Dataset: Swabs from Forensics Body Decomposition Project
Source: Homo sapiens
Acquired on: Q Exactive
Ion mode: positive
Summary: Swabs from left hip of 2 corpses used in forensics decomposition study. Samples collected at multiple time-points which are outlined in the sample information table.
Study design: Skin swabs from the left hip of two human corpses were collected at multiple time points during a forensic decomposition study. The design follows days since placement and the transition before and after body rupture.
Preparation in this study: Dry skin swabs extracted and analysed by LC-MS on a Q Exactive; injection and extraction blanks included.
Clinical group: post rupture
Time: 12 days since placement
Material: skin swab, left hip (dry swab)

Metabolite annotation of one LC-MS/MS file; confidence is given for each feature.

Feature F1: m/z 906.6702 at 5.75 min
83.0860:4.4 <C6H11+>, 85.1017:16.1 <C6H13+>, 87.0445:16.5 <C4H7O2+>, 89.0601:100.0 <C4H9O2+>, 90.0634:4.1, 97.1015:5.2 <C7H13+>, 117.0911:11.6 <C6H13O2+>, 131.0703:5.0 <C6H11O3+>, 133.0858:55.1, 177.1119:19.0 <C8H17O4+>, 255.2319:4.9 <C16H31O2+>, 283.2626:24.8 <C18H35O2+>, 299.2939:4.2 <C19H39O2+>, 311.2937:4.3 <C20H39O2+>
Interpretation: C45H96NO16+; most likely C45H92O16 as [M+NH4]+. No structure assigned. (p = 0.93).
Candidates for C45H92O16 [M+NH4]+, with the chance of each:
  0.22 CCCCCCCCCCCCCCCOCCOCCOCCOCCOCCOCCOCCOCCOCCOCCOCCOCCOCCOCCOCCO
  0.78 other

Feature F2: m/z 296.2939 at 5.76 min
81.0704:6.8 <C6H9+>, 83.0861:13.0 <C6H11+>, 85.1016:7.5 <C6H13+>, 95.0859:9.0 <C7H11+>, 97.1016:13.2 <C7H13+>, 100.0760:11.5 <C5H10NO+>, 109.1015:5.6 <C8H13+>, 111.1171:6.8 <C8H15+>, 114.0916:13.8 <C6H12NO+>, 128.1070:16.2 <C7H14NO+>, 142.1225:9.9 <C8H16NO+>, 156.1384:5.7 <C9H18NO+>, 228.2317:8.9 <C14H30NO+ (loss of C5H8)>, 296.2943:100.0 <C19H38NO+ (precursor)>
Interpretation: C19H38NO+; most likely C19H37NO as [M+H]+. No structure assigned. (p = 0.79)

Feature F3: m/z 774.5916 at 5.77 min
83.0860:4.3 <C6H11+>, 85.1016:17.2 <C6H13+>, 87.0445:12.4 <C4H7O2+>, 89.0601:100.0 <C4H9O2+>, 90.0633:4.4, 97.1014:6.1 <C7H13+>, 111.1169:3.1, 117.0910:10.2 <C6H13O2+>, 131.0702:4.0, 133.0858:61.7, 134.0891:4.0, 177.1118:20.7 <C8H17O4+>, 221.1379:4.0, 299.2937:4.3 <C19H39O2+>
Interpretation: C39H84NO13+; most likely C39H80O13 as [M+NH4]+. No structure assigned. (p = 0.99).
Candidates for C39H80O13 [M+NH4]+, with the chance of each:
  0.49 CCCCCCCCCCCCCCCOCCOCCOCCOCCOCCOCCOCCOCCOCCOCCOCCOCCO
  0.51 other

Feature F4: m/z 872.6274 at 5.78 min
81.0704:3.0, 83.0860:2.4, 87.0445:4.1 <C4H7O2+>, 89.0602:26.4 <C4H9O2+>, 95.0860:2.9, 97.1016:2.4, 133.0859:17.5, 177.1119:4.9 <C8H17O4+>, 309.2783:100.0 <C20H37O2+>, 310.2816:23.8, 353.3040:3.0
Interpretation: C44H90NO15+; most likely C44H86O15 as [M+NH4]+. No structure assigned. (p = 0.92).
Candidates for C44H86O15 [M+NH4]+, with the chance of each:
  0.20 CCCCCCCCC=CCCCCCCCC(=O)OCCOCCOCCOCCOCCOCCOCCOCCOCCOCCOCCOCCOCCO (in silico)
  0.80 other

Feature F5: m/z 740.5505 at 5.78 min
81.0704:2.3, 83.0861:2.6, 89.0602:18.9 <C4H9O2+>, 95.0859:2.6, 97.1016:2.0, 133.0859:11.9, 177.1120:2.9, 309.2784:100.0 <C20H37O2+>, 310.2816:23.5
Interpretation: C38H78NO12+; most likely C38H74O12 as [M+NH4]+. No structure assigned. Class: Fatty Acyls. (p = 1.00).
Candidates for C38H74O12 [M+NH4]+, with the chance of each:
  0.22 CCCCCCCCC=CCCCCCCCC(=O)OCCOCCOCCOCCOCCOCCOCCOCCOCCOCCO (in silico)
  0.78 other

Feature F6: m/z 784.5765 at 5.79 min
81.0704:2.2, 83.0860:2.4, 87.0446:2.1, 89.0602:20.3 <C4H9O2+>, 95.0859:2.4, 133.0859:13.8, 177.1120:4.6 <C8H17O4+>, 309.2784:100.0 <C20H37O2+>, 310.2816:23.6, 353.3045:2.1
Interpretation: C40H82NO13+; most likely C40H78O13 as [M+NH4]+. No structure assigned. (p = 0.98).
Candidates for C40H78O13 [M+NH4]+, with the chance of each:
  0.20 CCCCCCCCC=CCCCCCCCC(=O)OCCOCCOCCOCCOCCOCCOCCOCCOCCOCCOCCO (in silico)
  0.80 other

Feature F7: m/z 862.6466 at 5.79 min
85.1017:16.6 <C6H13+>, 87.0445:14.1 <C4H7O2+>, 89.0602:100.0 <C4H9O2+>, 97.1016:4.7 <C7H13+>, 117.0911:11.5 <C6H13O2+>, 131.0703:4.6 <C6H11O3+>, 133.0859:56.8, 134.0892:4.3, 177.1120:20.4 <C8H17O4+>, 193.0494:8.9 <C10H9O4+>, 200.2371:13.7 <C13H30N+>, 221.1379:4.3 <C10H21O5+>, 283.2627:17.8 <C18H35O2+>, 299.2938:4.6 <C19H39O2+>
Interpretation: C43H92NO15+; most likely C43H88O15 as [M+NH4]+. No structure assigned. Class: Organooxygen compounds. (p = 0.95).
Candidates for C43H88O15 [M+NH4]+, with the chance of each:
  0.30 CCCCCCCCCCCCCCCOCCOCCOCCOCCOCCOCCOCCOCCOCCOCCOCCOCCOCCOCCO
  0.70 other

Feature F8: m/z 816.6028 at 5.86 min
87.0445:3.4, 89.0602:22.2 <C4H9O2+>, 133.0859:14.4, 177.1120:4.3 <C8H17O4+>, 283.2628:4.4 <C18H35O2+>, 297.2784:100.0 <C19H37O2+>, 298.2817:21.5, 311.2936:3.6
Interpretation: C41H86NO14+; most likely C41H82O14 as [M+NH4]+. No structure assigned. (p = 0.91).
Candidates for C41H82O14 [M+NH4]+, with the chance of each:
  0.19 CCCCCCCCCCCCCCCCC(=O)OCCOCCOCCOCCOCCOCCOCCOCCOCCOCCOCCOCCO (in silico)
  0.81 other

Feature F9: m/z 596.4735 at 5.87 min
89.0602:10.9, 133.0859:7.4, 177.1120:2.1, 297.2784:100.0 <C19H37O2+>, 298.2816:23.7
Interpretation: C31H66NO9+; most likely C31H62O9 as [M+NH4]+. No structure assigned. (p = 0.91).
Candidates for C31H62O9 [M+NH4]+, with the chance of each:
  0.20 CCCCCCCCCCCCCCCCC(=O)OCCOCCOCCOCCOCCOCCOCCO (in silico)
  0.80 other

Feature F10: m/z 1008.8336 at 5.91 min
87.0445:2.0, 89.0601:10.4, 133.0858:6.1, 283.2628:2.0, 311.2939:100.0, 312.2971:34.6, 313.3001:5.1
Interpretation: Unknown.

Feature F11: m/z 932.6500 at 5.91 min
87.0446:11.1 <C4H7O2+>, 89.0602:14.1 <C4H9O2+>, 103.0393:23.6 <C4H7O3+>, 131.0704:3.0, 133.0859:9.7, 147.0651:3.1, 177.1122:2.7, 283.2628:4.6 <C18H35O2+>, 309.2795:2.1, 311.2440:3.3, 311.2609:5.2, 311.2940:100.0 <C20H39O2+>, 312.2974:22.8, 932.6578:2.0 <C46H94NO17+ (precursor)>
Interpretation: C46H94NO17+; most likely C46H90O17 as [M+NH4]+. No structure assigned. Class: Carboxylic acids and derivatives. (p = 0.96).
Candidates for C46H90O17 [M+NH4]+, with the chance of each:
  0.19 CCCCCCCCCCCCCCCCCC(=O)OCCOCCOCCOCCOCCOCCOCCOCCOCCOCCOCCOCCOCCOCC(=O)O (in silico)
  0.81 other

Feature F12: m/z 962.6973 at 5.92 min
87.0445:4.2 <C4H7O2+>, 89.0601:24.0 <C4H9O2+>, 133.0858:16.3, 177.1119:4.8 <C8H17O4+>, 311.2939:100.0 <C20H39O2+>, 312.2971:22.5
Interpretation: C48H100NO17+; most likely C48H96O17 as [M+NH4]+. No structure assigned. (p = 0.93).
Candidates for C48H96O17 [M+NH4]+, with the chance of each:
  0.20 CCCCCCCCCCCCCCCCCC(=O)OCCOCCOCCOCCOCCOCCOCCOCCOCCOCCOCCOCCOCCOCCOCCO (in silico)
  0.80 other

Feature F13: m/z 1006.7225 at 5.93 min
87.0445:3.8, 89.0602:20.1 <C4H9O2+>, 133.0859:13.2, 177.1119:3.5, 311.2940:100.0 <C20H39O2+>, 312.2972:19.3
Interpretation: C50H104NO18+; most likely C50H100O18 as [M+NH4]+. No structure assigned. (p = 0.93).
Candidates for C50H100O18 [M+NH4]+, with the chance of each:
  0.21 CCCCCCCCCCCCCCCCCC(=O)OCCOCCOCCOCCOCCOCCOCCOCCOCCOCCOCCOCCOCCOCCOCCOCCO (in silico)
  0.79 other

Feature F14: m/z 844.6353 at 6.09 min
87.0446:4.5 <C4H7O2+>, 89.0602:23.2 <C4H9O2+>, 103.0756:3.9, 133.0859:15.0, 177.1121:4.2 <C8H17O4+>, 283.2628:6.9 <C18H35O2+>, 311.2940:28.1 <C20H39O2+>, 312.2974:6.1, 325.3098:100.0 <C21H41O2+>, 326.3131:23.4, 844.6346:2.6 <C43H90NO14+ (precursor)>
Interpretation: C43H90NO14+; most likely C43H86O14 as [M+NH4]+. No structure assigned. (p = 0.94)

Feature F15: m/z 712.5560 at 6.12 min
87.0446:2.1, 89.0602:16.8, 95.0859:2.4, 103.0757:10.9 <C5H11O2+>, 133.0859:11.7, 147.1015:4.0, 177.1119:3.4, 283.2628:15.6 <C18H35O2+>, 311.2940:76.5 <C20H39O2+>, 312.2974:18.3, 325.3097:100.0 <C21H41O2+>, 326.3130:26.0, 712.5557:4.9 <C37H78NO11+ (precursor)>
Interpretation: C37H78NO11+; most likely C37H74O11 as [M+NH4]+. No structure assigned. (p = 0.98).
Candidates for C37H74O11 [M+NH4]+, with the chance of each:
  0.24 CCCCCCCCCCCCCCCCCC(=O)OCCOCCOCCOCCOCCOCCOCCOCCOCCOC
  0.05 CCCCCCCCCCCCCCCCCCC(=O)OCCOCCOCCOCCOCCOCCOCCOCCOCCO
  0.71 other

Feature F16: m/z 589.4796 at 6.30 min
79.0547:18.7 <C6H7+>, 81.0704:50.7 <C6H9+>, 83.0861:16.1 <C6H11+>, 93.0703:25.5 <C7H9+>, 95.0859:41.5 <C7H11+>, 107.0858:20.1 <C8H11+>, 109.1014:29.2 <C8H13+>, 121.1028:25.0, 135.1168:22.7 <C10H15+>, 261.2207:23.3 <C18H29O+>, 311.2580:36.7 <C19H35O3+>, 335.2574:17.7 <C21H35O3+>, 571.4713:24.7 <C37H63O4+ (loss of H2O)>, 589.4822:100.0 <C37H65O5+ (precursor)>
Interpretation: C37H65O5+; most likely C37H64O5 as [M+H]+. No structure assigned. Class: Glycerolipids. (p = 0.94)

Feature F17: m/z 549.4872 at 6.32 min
79.0548:8.0 <C6H7+>, 81.0704:39.2 <C6H9+>, 83.0860:28.1 <C6H11+>, 85.1016:19.3 <C6H13+>, 93.0703:11.7 <C7H9+>, 95.0859:55.6 <C7H11+>, 97.1016:22.2 <C7H13+>, 109.1014:27.7 <C8H13+>, 111.1171:10.7 <C8H15+>, 121.1012:17.2, 123.1184:12.8, 135.1185:15.4, 339.3251:33.3 <C22H43O2+>, 549.4871:100.0 <C35H65O4+ (precursor)>
Interpretation: C35H65O4+; most likely C35H66O5 as [M+H-H2O]+. No structure assigned. Class: Glycerolipids. (p = 0.90)

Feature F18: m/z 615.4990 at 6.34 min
79.0547:11.1 <C6H7+>, 81.0705:24.9 <C6H9+>, 83.0861:14.4 <C6H11+>, 93.0703:13.3 <C7H9+>, 95.0859:26.3 <C7H11+>, 105.0701:10.0 <C8H9+>, 107.0857:11.3 <C8H11+>, 109.1014:17.7 <C8H13+>, 119.0856:13.7 <C9H11+>, 121.1013:16.0, 135.1169:13.4 <C10H15+>, 547.4738:10.8, 597.4865:11.5, 615.5045:100.0 <C39H67O5+ (precursor)>
Interpretation: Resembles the [M+H]+ spectrum of DG 36:6 (m/z 613.4827); the precursor differs by +H2. So [M+H]+ of C39H66O5. The link is tentative.

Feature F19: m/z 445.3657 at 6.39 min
81.0704:33.8 <C6H9+>, 83.0860:41.6 <C6H11+>, 93.0703:17.7 <C7H9+>, 95.0859:33.2 <C7H11+>, 97.1016:31.5 <C7H13+>, 107.0859:21.8 <C8H11+>, 109.1014:21.2 <C8H13+>, 111.1170:25.2 <C8H15+>, 139.0753:100.0 <C8H11O2+>, 149.1324:15.8 <C11H17+>, 165.0910:25.6 <C10H13O2+>, 193.0858:15.5 <C11H13O3+>, 307.2992:19.3 <C21H39O+>, 445.3663:19.3 <C29H49O3+ (precursor)>
Interpretation: The ion is C29H49O3+. (p = 0.98).
Candidates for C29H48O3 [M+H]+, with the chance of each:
  0.08 Cc1c(C)c2c(c(C=O)c1O)CCC(C)(CCCC(C)CCCC(C)CCCC(C)C)O2
  0.04 CC(=CCC1=C(C)C(=O)C2(C)OC2(C)C1=O)CCCC(C)CCCC(C)CCCC(C)C
  0.88 other

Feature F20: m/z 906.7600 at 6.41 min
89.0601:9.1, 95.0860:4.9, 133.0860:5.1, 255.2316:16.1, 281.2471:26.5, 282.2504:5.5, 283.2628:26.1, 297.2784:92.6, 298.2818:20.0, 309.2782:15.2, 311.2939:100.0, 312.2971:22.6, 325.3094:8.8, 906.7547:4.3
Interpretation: No confident match or formula.

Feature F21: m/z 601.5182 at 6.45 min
79.0548:14.3 <C6H7+>, 81.0704:67.1 <C6H9+>, 83.0861:26.9 <C6H11+>, 93.0703:20.9 <C7H9+>, 95.0859:71.1 <C7H11+>, 97.1016:20.4 <C7H13+>, 107.0858:15.2 <C8H11+>, 109.1014:32.9 <C8H13+>, 121.1013:24.6, 123.1169:16.6 <C9H15+>, 135.1168:19.9 <C10H15+>, 149.1324:9.4 <C11H17+>, 263.2364:8.4 <C18H31O+>, 601.5184:100.0 <C39H69O4+ (precursor)>
Interpretation: The ion is C39H69O4+. Class: Glycerolipids. (p = 1.00)

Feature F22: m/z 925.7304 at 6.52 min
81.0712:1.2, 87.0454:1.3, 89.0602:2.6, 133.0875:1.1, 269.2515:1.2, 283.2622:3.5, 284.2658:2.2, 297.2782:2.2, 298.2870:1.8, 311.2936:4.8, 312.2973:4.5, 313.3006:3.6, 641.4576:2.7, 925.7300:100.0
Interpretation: Unassigned.

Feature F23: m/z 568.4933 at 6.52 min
81.0704:22.3 <C6H9+>, 95.0859:24.4 <C7H11+>, 109.1014:20.8 <C8H13+>, 113.0962:17.3 <C7H13O+>, 125.0962:22.4 <C8H13O+>, 141.1273:19.3 <C9H17O+>, 155.1065:100.0 <C9H15O2+>, 183.1378:68.0 <C11H19O2+>, 223.2054:18.7 <C15H27O+>, 251.2002:96.4 <C16H27O2+>, 252.2077:20.6, 269.2105:27.1 <C16H29O3+>, 279.2315:75.7 <C18H31O2+>, 280.2355:17.7
Interpretation: Ion formula probably C34H66NO5+. (p = 0.56)

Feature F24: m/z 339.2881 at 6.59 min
81.0704:22.3 <C6H9+>, 83.0861:26.1 <C6H11+>, 85.1017:7.3 <C6H13+>, 93.0704:8.4 <C7H9+>, 95.0859:28.4 <C7H11+>, 97.1015:22.0 <C7H13+>, 109.1014:13.6 <C8H13+>, 111.1170:7.7 <C8H15+>, 121.1013:17.9, 135.1167:15.8 <C10H15+>, 149.1325:8.5 <C11H17+>, 247.2417:11.9 <C18H31+ (loss of C3H8O3)>, 265.2524:16.0 <C18H33O+ (loss of C3H6O2)>, 339.2888:100.0 <C21H39O3+ (precursor)>
Interpretation: The ion is C21H39O3+. Class: Glycerolipids. (p = 1.00)

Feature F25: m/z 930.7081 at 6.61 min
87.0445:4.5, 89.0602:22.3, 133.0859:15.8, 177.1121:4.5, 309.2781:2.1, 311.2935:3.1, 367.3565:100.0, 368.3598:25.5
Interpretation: Not annotated.

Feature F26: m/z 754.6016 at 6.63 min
89.0601:13.3, 133.0858:8.4, 177.1119:2.5, 367.3565:100.0 <C24H47O2+>, 368.3597:29.3
Interpretation: C40H84NO11+; most likely C40H80O11 as [M+NH4]+. No structure assigned. (p = 0.96).
Candidates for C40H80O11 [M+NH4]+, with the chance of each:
  0.20 CCCCCCCCCCCCCCCCCCCCCC(=O)OCCOCCOCCOCCOCCOCCOCCOCCOCCO (in silico)
  0.80 other

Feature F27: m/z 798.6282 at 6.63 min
89.0601:16.4, 133.0858:11.2, 177.1119:3.5, 367.3564:100.0 <C24H47O2+>, 368.3597:27.7
Interpretation: C42H88NO12+; most likely C42H84O12 as [M+NH4]+. No structure assigned. (p = 0.95).
Candidates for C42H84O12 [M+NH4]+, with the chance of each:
  0.20 CCCCCCCCCCCCCCCCCCCCCC(=O)OCCOCCOCCOCCOCCOCCOCCOCCOCCOCCO (in silico)
  0.80 other

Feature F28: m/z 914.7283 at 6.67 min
81.0704:15.1 <C6H9+>, 83.0861:6.8 <C6H11+>, 89.0602:3.2, 93.0703:4.0, 95.0860:16.0 <C7H11+>, 97.1015:3.5, 109.1014:7.7 <C8H13+>, 121.1013:3.6, 123.1169:3.4, 307.2628:55.6, 308.2662:11.7, 309.2783:100.0, 310.2819:23.9, 914.7224:5.0 <C50H101NNaO11+ (precursor)>
Interpretation: The ion is C50H101NNaO11+. This ion alone may not settle the call. (p = 0.91)

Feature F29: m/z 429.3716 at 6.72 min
81.0712:4.1, 85.1017:5.5 <C6H13+>, 95.0860:6.8 <C7H11+>, 149.0960:8.9 <C10H13O+>, 163.1115:21.2 <C11H15O+>, 165.0909:100.0 <C10H13O2+>, 166.0942:11.7, 167.0701:6.0, 175.1116:4.9 <C12H15O+>, 177.0909:11.7 <C11H13O2+>, 191.1066:9.1 <C12H15O2+>, 205.1221:10.9 <C13H17O2+>, 219.1418:4.0, 429.3721:36.2 <C29H49O2+ (precursor)>
Interpretation: The ion is C29H49O2+. Class: Prenol lipids. (p = 0.98).
Candidates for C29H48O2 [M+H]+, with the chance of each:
  0.26 Cc1c(C)c2c(c(C)c1O)CCC(C)(C=CCC(C)CCCC(C)CCCC(C)C)O2
  0.74 other

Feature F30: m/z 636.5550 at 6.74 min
81.0704:38.8 <C6H9+>, 83.0861:25.2 <C6H11+>, 95.0860:46.0 <C7H11+>, 97.1015:18.3 <C7H13+>, 109.1014:22.0 <C8H13+>, 121.1013:18.1, 200.2371:31.4 <C13H30N+>, 201.2406:22.0, 337.2733:86.5 <C21H37O3+>, 338.2767:22.1, 339.2889:100.0 <C21H39O3+>, 340.2923:26.9, 601.5184:39.7 <C39H69O4+ (loss of H2O + NH3)>, 602.5218:20.6
Interpretation: The ion is C39H74NO5+. (p = 1.00)

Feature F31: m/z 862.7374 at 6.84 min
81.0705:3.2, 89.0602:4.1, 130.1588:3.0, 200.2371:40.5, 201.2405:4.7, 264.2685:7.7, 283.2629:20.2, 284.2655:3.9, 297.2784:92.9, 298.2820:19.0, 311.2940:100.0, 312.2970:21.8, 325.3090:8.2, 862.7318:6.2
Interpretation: Not annotated.

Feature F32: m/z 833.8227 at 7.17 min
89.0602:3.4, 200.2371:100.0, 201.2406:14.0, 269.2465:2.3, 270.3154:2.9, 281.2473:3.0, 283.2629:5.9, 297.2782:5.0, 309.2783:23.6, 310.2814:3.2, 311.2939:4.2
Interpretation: Unknown.

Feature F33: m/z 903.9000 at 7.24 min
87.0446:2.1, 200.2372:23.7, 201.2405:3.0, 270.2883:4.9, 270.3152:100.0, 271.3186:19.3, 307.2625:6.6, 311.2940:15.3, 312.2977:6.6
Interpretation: Unassigned.
